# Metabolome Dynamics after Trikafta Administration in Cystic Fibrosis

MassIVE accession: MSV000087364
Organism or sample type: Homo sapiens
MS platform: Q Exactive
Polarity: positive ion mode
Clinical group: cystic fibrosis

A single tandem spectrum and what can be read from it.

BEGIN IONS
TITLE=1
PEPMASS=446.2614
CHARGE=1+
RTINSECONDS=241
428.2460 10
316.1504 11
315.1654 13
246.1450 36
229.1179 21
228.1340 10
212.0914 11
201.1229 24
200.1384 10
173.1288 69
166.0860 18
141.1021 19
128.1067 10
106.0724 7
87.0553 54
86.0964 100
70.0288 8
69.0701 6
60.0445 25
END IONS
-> C19H36N5O7+; most likely C19H35N5O7 as [M+H]+. No structure assigned. Confidence 0.94.
Peaks: 316.1504 C13H22N3O6+ loss of C6H14N2O; 315.1654 C13H23N4O5+ loss of C6H13NO2; 246.1450 C10H20N3O4+; 229.1179 C10H17N2O4+; 228.1340 C10H18N3O3+; 212.0914 C10H14NO4+; 201.1229 C9H17N2O3+; 200.1384 C9H18N3O2+; 173.1288 C8H17N2O2+; 166.0860 C9H12NO2+; 141.1021 C7H13N2O+; 128.1067 C7H14NO+; 87.0553 C3H7N2O+; 86.0964 C5H12N+; 70.0288 C3H4NO+; 69.0701 C5H9+; 60.0445 C2H6NO+
